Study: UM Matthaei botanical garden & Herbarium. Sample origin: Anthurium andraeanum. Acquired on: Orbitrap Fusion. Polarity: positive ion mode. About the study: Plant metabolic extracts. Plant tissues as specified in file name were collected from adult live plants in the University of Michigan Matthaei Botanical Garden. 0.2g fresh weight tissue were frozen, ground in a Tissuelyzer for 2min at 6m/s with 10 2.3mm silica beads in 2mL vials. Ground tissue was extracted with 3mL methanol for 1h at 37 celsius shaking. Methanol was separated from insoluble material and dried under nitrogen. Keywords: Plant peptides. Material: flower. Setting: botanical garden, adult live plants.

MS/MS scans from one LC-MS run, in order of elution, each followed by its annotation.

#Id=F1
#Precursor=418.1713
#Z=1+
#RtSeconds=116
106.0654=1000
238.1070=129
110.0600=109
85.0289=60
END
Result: Likely formula C18H27NO10 ([M+H]+, ion C18H28NO10+).
Assigned peaks: m/z 85.0289 C4H5O2+ | m/z 106.0654 C7H8N+ | m/z 110.0600 C6H8NO+ | m/z 238.1070 C12H16NO4+

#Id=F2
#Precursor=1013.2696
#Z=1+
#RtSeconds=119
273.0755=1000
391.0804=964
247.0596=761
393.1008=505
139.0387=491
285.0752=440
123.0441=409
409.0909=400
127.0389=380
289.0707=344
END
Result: Likely formula C51H48O22 ([M+H]+, ion C51H49O22+). Class: Flavonoids.
Assigned peaks: m/z 123.0441 C7H7O2+ | m/z 127.0389 C6H7O3+ | m/z 139.0387 C7H7O3+ | m/z 247.0596 C13H11O5+ | m/z 273.0755 C15H13O5+ | m/z 285.0752 C16H13O5+ | m/z 289.0707 C15H13O6+ | m/z 391.0804 C22H15O7+ | m/z 409.0909 C22H17O8+

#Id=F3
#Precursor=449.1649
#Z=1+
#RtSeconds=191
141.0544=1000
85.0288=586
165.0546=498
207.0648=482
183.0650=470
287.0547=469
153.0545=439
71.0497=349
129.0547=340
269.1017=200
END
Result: Likely formula C19H28O12 ([M+H]+, ion C19H29O12+). Class: Organooxygen compounds.
Assigned peaks: m/z 71.0497 C4H7O+ | m/z 85.0288 C4H5O2+ | m/z 129.0547 C6H9O3+ | m/z 141.0544 C7H9O3+ | m/z 153.0545 C8H9O3+ | m/z 165.0546 C9H9O3+ | m/z 183.0650 C9H11O4+ | m/z 207.0648 C11H11O4+ | m/z 269.1017 C13H17O6+
Possible structures for C19H28O12 [M+H]+ (probability): COc1cc(O)cc(OC2OC(COC3OC(C)C(O)C(O)C3O)C(O)C(O)C2O)c1 (in silico), p=0.17 | none of these, p=0.83

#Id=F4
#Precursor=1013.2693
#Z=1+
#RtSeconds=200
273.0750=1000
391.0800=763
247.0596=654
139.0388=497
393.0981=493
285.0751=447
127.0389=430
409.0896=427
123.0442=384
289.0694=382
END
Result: Likely formula C51H48O22 ([M+H]+, ion C51H49O22+). Class: Flavonoids.
Assigned peaks: m/z 123.0442 C7H7O2+ | m/z 127.0389 C6H7O3+ | m/z 139.0388 C7H7O3+ | m/z 247.0596 C13H11O5+ | m/z 273.0750 C15H13O5+ | m/z 285.0751 C16H13O5+ | m/z 391.0800 C22H15O7+ | m/z 393.0981 C22H17O7+

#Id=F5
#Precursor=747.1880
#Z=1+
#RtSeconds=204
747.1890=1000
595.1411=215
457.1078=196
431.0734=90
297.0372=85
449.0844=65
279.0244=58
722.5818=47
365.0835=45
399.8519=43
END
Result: Likely formula C36H36O16 ([M+Na]+, ion C36H36NaO16+). Class: Flavonoids.
Assigned peaks: m/z 297.0372 C14H10NaO6+ | m/z 365.0835 C15H18NaO9+ | m/z 431.0734 C22H16NaO8+ | m/z 449.0844 C22H18NaO9+ | m/z 595.1411 C28H28NaO13+ | m/z 747.1890 C36H36NaO16+ (precursor)
Possible structures for C36H36O16 [M+Na]+ (probability): CC1OC(OC2C(c3ccc(O)c(O)c3)Oc3cc(O)cc(O)c3C2c2c(O)cc(O)c3c2OC(c2ccc(O)c(O)c2)C(O)C3)C(O)C(O)C1O, p=0.10 | none of these, p=0.90

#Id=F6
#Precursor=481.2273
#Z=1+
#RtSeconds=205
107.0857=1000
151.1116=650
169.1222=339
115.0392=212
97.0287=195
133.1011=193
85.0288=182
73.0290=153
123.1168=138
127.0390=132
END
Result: Ion formula C21H37O12+; adduct and structure open.
Assigned peaks: m/z 73.0290 C3H5O2+ | m/z 85.0288 C4H5O2+ | m/z 97.0287 C5H5O2+ | m/z 107.0857 C8H11+ | m/z 115.0392 C5H7O3+ | m/z 123.1168 C9H15+ | m/z 127.0390 C6H7O3+ | m/z 133.1011 C10H13+ | m/z 151.1116 C10H15O+ | m/z 169.1222 C10H17O2+

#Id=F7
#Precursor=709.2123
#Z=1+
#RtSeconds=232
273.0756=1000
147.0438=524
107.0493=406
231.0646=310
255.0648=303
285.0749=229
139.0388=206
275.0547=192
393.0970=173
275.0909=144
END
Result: Likely formula C36H36O15 ([M+H]+, ion C36H37O15+). Class: Flavonoids.
Assigned peaks: m/z 107.0493 C7H7O+ | m/z 139.0388 C7H7O3+ | m/z 147.0438 C9H7O2+ | m/z 231.0646 C13H11O4+ | m/z 255.0648 C15H11O4+ | m/z 273.0756 C15H13O5+ | m/z 275.0547 C14H11O6+ | m/z 275.0909 C15H15O5+ | m/z 285.0749 C16H13O5+ | m/z 393.0970 C22H17O7+
Possible structures for C36H36O15 [M+H]+ (probability): OCC1OC(OC2C(c3ccc(O)cc3)Oc3cc(O)cc(O)c3C2c2c(O)cc(O)c3c2OC(c2ccc(O)cc2)C(O)C3)C(O)C(O)C1O (in silico), p=0.06 | OCC1OC(OC2Cc3c(O)cc(O)c(C4c5c(O)cc(O)cc5OC(c5ccc(O)cc5)C4O)c3OC2c2ccc(O)cc2)C(O)C(O)C1O (in silico), p=0.05 | none of these, p=0.89

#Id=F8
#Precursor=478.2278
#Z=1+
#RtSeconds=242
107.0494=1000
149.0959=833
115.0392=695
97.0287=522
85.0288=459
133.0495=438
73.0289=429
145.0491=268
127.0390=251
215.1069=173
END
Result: 4-(4-Hydroxyphenyl)-2-butanyl 6-O-[(4xi)-alpha-L-threo-pentofuranosyl]-beta-D-glucopyranoside, C21H32O11, [M+NH4]+, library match (level 2). SMILES CC(CCc1ccc(O)cc1)OC1OC(COC2OC(CO)C(O)C2O)C(O)C(O)C1O Alternative with the same formula: CC(CCc1ccc(O)cc1)OC1OC(COC2OCC(O)(CO)C2O)C(O)C(O)C1O.
Assigned peaks: m/z 73.0289 C3H5O2+ | m/z 85.0288 C4H5O2+ | m/z 97.0287 C5H5O2+ | m/z 107.0494 C7H7O+ | m/z 115.0392 C5H7O3+ | m/z 127.0390 C6H7O3+ | m/z 133.0495 C5H9O4+ | m/z 145.0491 C6H9O4+ | m/z 149.0959 C10H13O+ | m/z 215.1069 C14H15O2+
